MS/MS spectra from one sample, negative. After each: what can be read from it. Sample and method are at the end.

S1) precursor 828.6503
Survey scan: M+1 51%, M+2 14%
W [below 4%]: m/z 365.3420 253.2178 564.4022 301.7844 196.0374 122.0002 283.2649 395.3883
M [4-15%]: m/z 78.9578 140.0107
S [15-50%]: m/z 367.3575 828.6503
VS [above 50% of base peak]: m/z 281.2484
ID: Level 3: PE 18:1_24:0 | C47H92NO8P | [M-H]-. Observed at 8.6 min. Energy setting: 40.
Peak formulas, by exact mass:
828.6503 = C47H91NO8P- precursor
367.3575 = C24H47O2-
281.2484 = C18H33O2-
140.0107 = C2H7NO4P-

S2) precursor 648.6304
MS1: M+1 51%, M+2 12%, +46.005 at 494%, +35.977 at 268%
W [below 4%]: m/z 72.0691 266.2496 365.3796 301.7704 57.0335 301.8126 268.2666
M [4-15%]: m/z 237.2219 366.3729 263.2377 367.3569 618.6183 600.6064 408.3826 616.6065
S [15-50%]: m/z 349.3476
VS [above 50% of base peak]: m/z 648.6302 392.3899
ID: C42H83NO3, [M-H]-: Cer 42:1;O2 or an isomer (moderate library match). Class: ceramide. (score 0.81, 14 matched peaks). Observed at 8.6 min. Energy setting: 40.
Peak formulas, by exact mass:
648.6302 = C42H82NO3- precursor
618.6183 = C41H80NO2- (loss of CH2O)
600.6064 = C41H78NO- (loss of CH4O2)
392.3899 = C26H50NO-
367.3569 = C24H47O2-
366.3729 = C24H48NO-
349.3476 = C24H45O-
266.2496 = C17H32NO-
263.2377 = C18H31O-
237.2219 = C16H29O-

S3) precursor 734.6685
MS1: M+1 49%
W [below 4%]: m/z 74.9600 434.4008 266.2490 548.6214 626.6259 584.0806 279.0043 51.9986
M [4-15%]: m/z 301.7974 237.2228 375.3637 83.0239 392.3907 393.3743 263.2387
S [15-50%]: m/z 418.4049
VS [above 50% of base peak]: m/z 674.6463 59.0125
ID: The ion is C46H88NO5-. Class: Sphingolipids. Confidence 0.99. Observed at 8.6 min. Energy setting: 40.
Peak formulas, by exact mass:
674.6463 = C44H84NO3- (loss of C2H4O2)
418.4049 = C28H52NO-
393.3743 = C26H49O2-
375.3637 = C26H47O-
263.2387 = C18H31O-
237.2228 = C16H29O-

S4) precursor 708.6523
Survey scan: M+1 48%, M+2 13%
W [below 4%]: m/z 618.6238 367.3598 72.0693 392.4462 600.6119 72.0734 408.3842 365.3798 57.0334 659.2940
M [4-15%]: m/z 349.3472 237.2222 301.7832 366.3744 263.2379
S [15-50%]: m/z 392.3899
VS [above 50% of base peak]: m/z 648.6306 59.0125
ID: The ion is C44H86NO5-. Class: Sphingolipids. Confidence 1.00. Observed at 8.7 min. Energy setting: 40.
Peak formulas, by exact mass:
648.6306 = C42H82NO3- (loss of C2H4O2)
392.3899 = C26H50NO-
366.3744 = C24H48NO-
349.3472 = C24H45O-
263.2379 = C18H31O-
237.2222 = C16H29O-

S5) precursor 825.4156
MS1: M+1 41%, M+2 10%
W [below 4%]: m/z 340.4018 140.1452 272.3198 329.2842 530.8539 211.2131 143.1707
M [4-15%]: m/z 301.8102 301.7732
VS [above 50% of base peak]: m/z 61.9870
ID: No confident match or formula. Observed at 8.7 min. Energy setting: 40.

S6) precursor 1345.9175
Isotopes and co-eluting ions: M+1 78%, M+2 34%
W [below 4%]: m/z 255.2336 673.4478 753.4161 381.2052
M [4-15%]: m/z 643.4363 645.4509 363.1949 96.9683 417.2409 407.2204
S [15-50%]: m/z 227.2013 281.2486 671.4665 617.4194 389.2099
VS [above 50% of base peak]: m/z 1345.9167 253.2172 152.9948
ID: No confident match or formula. Observed at 8.7 min. Energy setting: 40.

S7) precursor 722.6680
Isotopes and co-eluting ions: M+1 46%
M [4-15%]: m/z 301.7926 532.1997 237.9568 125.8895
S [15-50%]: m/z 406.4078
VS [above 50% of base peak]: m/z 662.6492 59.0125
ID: Not annotated. Observed at 8.9 min. Energy setting: 40.

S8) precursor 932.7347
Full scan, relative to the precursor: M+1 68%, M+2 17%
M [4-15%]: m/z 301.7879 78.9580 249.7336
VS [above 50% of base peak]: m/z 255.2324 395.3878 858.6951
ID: Lipid: PC 16:0_26:0 (C50H100NO8P, [M+CH3COO]-). Observed at 8.9 min. Energy setting: 40.
Peak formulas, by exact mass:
858.6951 = C49H97NO8P- (loss of C3H6O2)
395.3878 = C26H51O2-
255.2324 = C16H31O2-
78.9580 = O3P-

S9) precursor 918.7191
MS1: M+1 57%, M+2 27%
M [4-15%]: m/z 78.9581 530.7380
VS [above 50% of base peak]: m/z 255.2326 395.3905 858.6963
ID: Fragments are those of a phosphatidylcholine. Mass fits PC 16:0_26:0, C50H100NO8P, as [M+HCOO]-. The spectrum gives chain length, not branching or attachment site. Observed at 9.0 min. Energy setting: 40.
Peak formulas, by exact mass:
858.6963 = C49H97NO8P- (loss of C2H4O2)
255.2326 = C16H31O2-
78.9581 = O3P-

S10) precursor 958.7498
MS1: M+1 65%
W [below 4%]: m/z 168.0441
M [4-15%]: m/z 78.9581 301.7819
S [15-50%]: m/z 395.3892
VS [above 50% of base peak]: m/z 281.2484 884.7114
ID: Lipid: PC 18:1_26:0 (C52H102NO8P, [M+CH3COO]-). Observed at 9.0 min. Energy setting: 40.
Peak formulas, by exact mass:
884.7114 = C51H99NO8P- (loss of C3H6O2)
395.3892 = C26H51O2-
281.2484 = C18H33O2-
78.9581 = O3P-

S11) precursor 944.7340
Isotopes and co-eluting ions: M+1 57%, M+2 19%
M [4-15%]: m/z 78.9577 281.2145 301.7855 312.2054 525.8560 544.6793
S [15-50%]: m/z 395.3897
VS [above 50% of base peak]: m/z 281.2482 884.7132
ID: phosphatidylcholine; PC 18:1_26:0; C52H102NO8P; [M+HCOO]-. Observed at 9.1 min. Energy setting: 40.
Peak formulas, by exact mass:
395.3897 = C26H51O2-
281.2482 = C18H33O2-

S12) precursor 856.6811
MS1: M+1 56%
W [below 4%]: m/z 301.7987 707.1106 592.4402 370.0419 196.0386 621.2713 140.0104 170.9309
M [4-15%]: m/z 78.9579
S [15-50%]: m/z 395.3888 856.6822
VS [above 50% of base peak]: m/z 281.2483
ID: Fragments are those of a phosphatidylethanolamine. Mass fits PE 18:1_26:0, C49H96NO8P, as [M-H]-. Observed at 9.2 min. Energy setting: 40.
Peak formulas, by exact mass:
856.6822 = C49H95NO8P- precursor
395.3888 = C26H51O2-
281.2483 = C18H33O2-

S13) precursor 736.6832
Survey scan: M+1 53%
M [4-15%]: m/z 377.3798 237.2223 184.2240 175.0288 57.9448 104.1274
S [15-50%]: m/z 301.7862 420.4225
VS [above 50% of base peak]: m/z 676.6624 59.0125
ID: Not annotated. Observed at 9.2 min. Energy setting: 40.

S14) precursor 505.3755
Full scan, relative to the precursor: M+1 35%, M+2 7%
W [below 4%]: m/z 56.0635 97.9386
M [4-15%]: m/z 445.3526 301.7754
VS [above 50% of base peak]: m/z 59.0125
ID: No confident match or formula. Observed at 9.2 min. Energy setting: 40.

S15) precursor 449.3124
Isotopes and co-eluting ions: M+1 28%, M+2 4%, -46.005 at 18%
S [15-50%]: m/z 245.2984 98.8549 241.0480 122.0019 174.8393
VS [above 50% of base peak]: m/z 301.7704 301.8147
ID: No annotation. Observed at 9.6 min. Energy setting: 40.

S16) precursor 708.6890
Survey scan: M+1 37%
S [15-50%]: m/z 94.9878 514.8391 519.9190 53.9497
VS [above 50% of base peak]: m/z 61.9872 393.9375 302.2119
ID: Not annotated. Observed at 9.8 min. Energy setting: 40.

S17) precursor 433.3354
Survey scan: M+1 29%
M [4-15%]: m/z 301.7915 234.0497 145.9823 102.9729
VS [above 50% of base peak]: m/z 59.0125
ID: No annotation. Observed at 9.9 min. Energy setting: 40.

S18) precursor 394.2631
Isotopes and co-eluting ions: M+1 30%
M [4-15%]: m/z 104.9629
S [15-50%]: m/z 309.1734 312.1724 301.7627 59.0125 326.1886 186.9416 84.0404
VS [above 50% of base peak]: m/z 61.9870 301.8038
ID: No annotation. Observed at 10.3 min. Energy setting: 40.

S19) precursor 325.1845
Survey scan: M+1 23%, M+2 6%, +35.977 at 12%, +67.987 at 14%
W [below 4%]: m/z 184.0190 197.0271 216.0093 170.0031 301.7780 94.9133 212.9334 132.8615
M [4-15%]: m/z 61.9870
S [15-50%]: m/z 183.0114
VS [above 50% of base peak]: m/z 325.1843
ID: The ion is C18H29O3S-. Class: Benzene and substituted derivatives. Confidence 1.00. Observed at 10.4 min. Energy setting: 40.
Peak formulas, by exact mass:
325.1843 = C18H29O3S- precursor
197.0271 = C9H9O3S-
183.0114 = C8H7O3S-

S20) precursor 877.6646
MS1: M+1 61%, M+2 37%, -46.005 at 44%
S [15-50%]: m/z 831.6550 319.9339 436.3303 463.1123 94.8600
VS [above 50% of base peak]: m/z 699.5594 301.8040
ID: Unassigned. Observed at 10.6 min. Energy setting: 40.

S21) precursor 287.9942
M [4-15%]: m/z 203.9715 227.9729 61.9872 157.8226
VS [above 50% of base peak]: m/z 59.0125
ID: No annotation. Observed at 10.7 min. Energy setting: 40.

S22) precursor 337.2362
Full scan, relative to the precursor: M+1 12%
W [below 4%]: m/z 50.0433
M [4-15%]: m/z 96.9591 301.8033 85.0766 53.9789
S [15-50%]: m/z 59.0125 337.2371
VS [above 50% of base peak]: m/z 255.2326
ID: Unassigned. Observed at 10.7 min. Energy setting: 40.

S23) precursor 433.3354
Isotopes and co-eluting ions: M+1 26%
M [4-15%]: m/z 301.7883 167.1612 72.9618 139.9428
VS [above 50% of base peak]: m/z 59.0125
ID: Unassigned. Observed at 10.8 min. Energy setting: 40.

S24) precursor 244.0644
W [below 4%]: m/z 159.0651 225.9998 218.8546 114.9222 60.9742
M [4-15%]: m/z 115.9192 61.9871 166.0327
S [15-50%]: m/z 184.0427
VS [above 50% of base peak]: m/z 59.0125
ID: Unassigned. Observed at 10.8 min. Energy setting: 40.

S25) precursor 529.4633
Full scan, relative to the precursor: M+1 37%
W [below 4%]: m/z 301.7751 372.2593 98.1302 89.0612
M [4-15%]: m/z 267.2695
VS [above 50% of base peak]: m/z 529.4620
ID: The ion is C35H61O3-. Confidence 0.93. Observed at 11.2 min. Energy setting: 40.
Peak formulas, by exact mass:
529.4620 = C35H61O3- precursor
267.2695 = C18H35O-

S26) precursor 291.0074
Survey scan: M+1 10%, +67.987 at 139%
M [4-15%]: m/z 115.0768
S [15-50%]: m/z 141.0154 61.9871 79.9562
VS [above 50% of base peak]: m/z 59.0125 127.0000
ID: No confident match or formula. Observed at 11.3 min. Energy setting: 40.

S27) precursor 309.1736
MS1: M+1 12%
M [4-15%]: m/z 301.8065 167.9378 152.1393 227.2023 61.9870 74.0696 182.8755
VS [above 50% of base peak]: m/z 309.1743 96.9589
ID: No confident match or formula. Observed at 11.4 min. Energy setting: 40.

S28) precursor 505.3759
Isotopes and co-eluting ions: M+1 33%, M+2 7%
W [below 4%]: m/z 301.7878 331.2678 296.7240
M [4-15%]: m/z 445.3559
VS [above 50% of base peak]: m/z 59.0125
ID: Unassigned. Observed at 11.5 min. Energy setting: 40.

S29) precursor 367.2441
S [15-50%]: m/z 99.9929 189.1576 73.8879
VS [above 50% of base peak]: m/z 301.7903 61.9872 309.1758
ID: Not annotated. Observed at 11.8 min. Energy setting: 40.

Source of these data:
Source: Homo sapiens; Rickettsia parkeri
MS platform: Thermo Q Exactive HF hybrid Orbitrap
Material: A549 cells
Strain: A549
Treatment: Rickettsia parkeri infection
Time: 4 days
Project: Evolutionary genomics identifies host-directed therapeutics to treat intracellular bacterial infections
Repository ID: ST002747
